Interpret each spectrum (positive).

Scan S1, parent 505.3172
145.102 (52, C11H13+), 159.117 (53, C12H15+), 161.133 (60, C12H17+), 173.133 (100, C13H17+), 175.149 (68, C13H19+), 177.128 (53, C12H17O+), 187.149 (68, C14H19+), 189.128 (70, C13H17O+), 191.143 (75, C13H19O+), 355.264 (77, C24H35O2+)
Interpretation: Likely formula C29H44O7 ([M+H]+, ion C29H45O7+). Estimated probability 0.82. tR 746 s.

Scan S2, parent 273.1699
81.071 (66, C6H9+), 95.086 (87, C7H11+), 107.086 (54, C8H11+), 121.102 (48, C9H13+), 149.133 (57, C11H17+), 163.039 (48), 173.133 (83, C13H17+), 191.143 (68, C13H19O+ (CH6O4 lost)), 201.128 (54, C14H17O+ (H8O4 lost)), 219.139 (100, C14H19O2+ (3 H2O lost))
Interpretation: Ion formula C14H25O5+; adduct and structure open. Estimated probability 0.93. tR 746 s.

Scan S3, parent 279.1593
57.071 (13, C4H9+), 81.071 (8, C6H9+), 93.070 (5, C7H9+), 95.086 (9, C7H11+), 107.086 (5, C8H11+), 143.086 (5, C11H11+), 149.024 (100, C8H5O3+), 215.107 (63, C14H15O2+ (C2H8O2 lost)), 261.149 (5, C16H21O3+ (H2O lost)), 279.158 (7, C16H23O4+ (precursor))
Interpretation: Likely formula C16H22O4 ([M+H]+, ion C16H23O4+). Estimated probability 1.00. tR 747 s.
Possible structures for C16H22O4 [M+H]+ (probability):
Dibutyl phthalate, CCCCOC(=O)c1ccccc1C(=O)OCCCC 0.15
CC(=O)OCc1c(C)c(C)c(C)c(C)c1COC(C)=O 0.05
CC(=O)OCc1c(C)c(C)c(C)c(COC(C)=O)c1C 0.04
Diisobutyl phthalate, CC(C)COC(=O)c1ccccc1C(=O)OCC(C)C 0.03
something else 0.73

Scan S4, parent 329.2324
81.071 (14, C6H9+), 95.086 (13, C7H11+), 109.102 (11, C8H13+), 121.102 (13, C9H13+), 133.101 (10, C10H13+), 153.091 (11, C9H13O2+), 167.107 (10, C10H15O2+), 265.217 (12, C17H29O2+ (CH2O2 + H2O lost)), 275.201 (51, C18H27O2+ (3 H2O lost)), 293.211 (100, C18H29O3+ (2 H2O lost))
Interpretation: Ion formula C18H33O5+; adduct and structure open. Class: Fatty Acyls. Estimated probability 1.00. tR 749 s.

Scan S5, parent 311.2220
81.071 (69, C6H9+), 93.070 (41, C7H9+), 95.086 (63, C7H11+), 107.086 (46, C8H11+), 109.102 (53, C8H13+), 121.102 (58, C9H13+), 123.081 (53, C8H11O+), 133.102 (57, C10H13+), 275.201 (100, C18H27O2+ (2 H2O lost)), 293.212 (90, C18H29O3+ (H2O lost))
Interpretation: Ion formula C18H31O4+; adduct and structure open. Class: Fatty Acyls. Estimated probability 1.00. tR 748 s.

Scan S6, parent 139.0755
79.055 (36, C6H7+ (C2H4O2 lost)), 83.050 (21, C5H7O+ (C3H4O lost)), 91.055 (17, C7H7+ (CH4O2 lost)), 93.071 (100, C7H9+ (CH2O2 lost)), 95.050 (34, C6H7O+ (C2H4O lost)), 95.086 (26, C7H11+ (CO2 lost)), 97.065 (52, C6H9O+ (C2H2O lost)), 121.065 (18, C8H9O+ (H2O lost)), 121.102 (30), 139.076 (43, C8H11O2+ (precursor))
Interpretation: Ion formula C8H11O2+; adduct and structure open. Estimated probability 1.00. tR 746 s.

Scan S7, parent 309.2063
81.071 (34, C6H9+), 95.086 (31, C7H11+), 107.086 (33, C8H11+), 123.081 (100, C8H11O+), 125.096 (25, C8H13O+), 133.102 (58, C10H13+), 175.112 (30, C12H15O+), 255.139 (30), 273.186 (42, C18H25O2+ (2 H2O lost)), 291.196 (53, C18H27O3+ (H2O lost))
Interpretation: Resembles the [M+H-2H2O]+ spectrum of FA 18:2;O3 (m/z 293.2111); the precursor differs by +O. Ion formula C18H29O4+. Treat the relationship as a lead only. tR 750 s.

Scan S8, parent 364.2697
81.071 (6, C6H9+), 95.086 (6, C7H11+), 109.102 (6, C8H13+), 121.102 (6, C9H13+), 153.091 (8, C9H13O2+), 167.107 (8, C10H15O2+), 257.191 (11), 265.217 (8, C17H29O2+ (CH9NO4 lost)), 275.201 (68, C18H27O2+ (H11NO4 lost)), 293.211 (100, C18H29O3+ (H9NO3 lost))
Interpretation: Likely formula C18H34O6 ([M+NH4]+, ion C18H38NO6+). Class: Fatty Acyls. Estimated probability 0.96. tR 749 s.
Possible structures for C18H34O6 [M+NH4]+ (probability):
Phloionic acid, O=C(O)CCCCCCCC(O)C(O)CCCCCCCC(=O)O 0.46
something else 0.54

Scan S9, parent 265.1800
67.055 (58, C5H7+), 81.071 (98, C6H9+), 95.086 (100, C7H11+), 107.086 (57, C8H11+), 109.102 (93, C8H13+), 121.102 (54, C9H13+), 163.112 (51, C11H15O+), 229.159 (47, C16H21O+ (2 H2O lost)), 247.170 (71, C16H23O2+ (H2O lost)), 265.181 (85, C16H25O3+ (precursor))
Interpretation: Ion formula C16H25O3+; adduct and structure open. Estimated probability 0.99. tR 750 s.

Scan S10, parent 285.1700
95.086 (47, C7H11+), 97.065 (41, C6H9O+), 109.102 (43, C8H13+), 113.060 (51, C6H9O2+), 123.081 (43, C8H11O+), 161.133 (39, C12H17+), 203.144 (88, C14H19O+ (CH6O4 lost)), 221.154 (100, C14H21O2+ (CH2O2 + H2O lost)), 231.138 (75, C15H19O2+ (3 H2O lost)), 249.149 (91, C15H21O3+ (2 H2O lost))
Interpretation: Ion formula C15H25O5+; adduct and structure open. Estimated probability 1.00. tR 749 s.

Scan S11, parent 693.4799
121.102 (3), 153.091 (6, C9H13O2+), 167.107 (6, C10H15O2+), 239.180 (4, C18H23+), 257.190 (9, C18H25O+), 265.217 (7, C17H29O2+), 275.201 (66, C18H27O2+), 293.211 (100, C18H29O3+), 294.215 (3), 311.222 (13, C18H31O4+)
Interpretation: Ion formula C36H69O12+; adduct and structure open. Class: Fatty Acyls. Estimated probability 0.93. tR 750 s.
Possible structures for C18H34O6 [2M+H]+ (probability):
Phloionic acid, O=C(O)CCCCCCCC(O)C(O)CCCCCCCC(=O)O 0.20
something else 0.80

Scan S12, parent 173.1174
67.055 (59, C5H7+), 81.071 (17, C6H9+ (C3H8O3 lost)), 83.086 (8, C6H11+ (C3H6O3 lost)), 95.086 (32, C7H11+ (C2H6O3 lost)), 99.081 (11, C6H11O+ (C3H6O2 lost)), 109.102 (100, C8H13+ (CH2O2 + H2O lost)), 119.086 (8, C9H11+ (3 H2O lost)), 137.096 (7, C9H13O+ (2 H2O lost)), 155.107 (14, C9H15O2+ (H2O lost)), 173.117 (9, C9H17O3+ (precursor))
Interpretation: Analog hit: FA 9:2 | [M+H]+ | delta +18.0106 | +H2O. That gives C9H17O3+. Most simply water added: a hydrated form, or a less dehydrated ion of the same compound, position undetermined. Treat the relationship as a lead only. tR 748 s.

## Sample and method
Sample origin: Mus musculus
Mass spectrometer: Q-Exactive
Study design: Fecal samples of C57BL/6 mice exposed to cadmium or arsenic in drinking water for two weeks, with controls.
Medium: drinking water
Strain: C57BL/6
Method: nanoLC Q-Exactive positive DDA
Time: 2 weeks exposure
Material: feces
Project: Fecal samples of mice exposed to heavy metals
Repository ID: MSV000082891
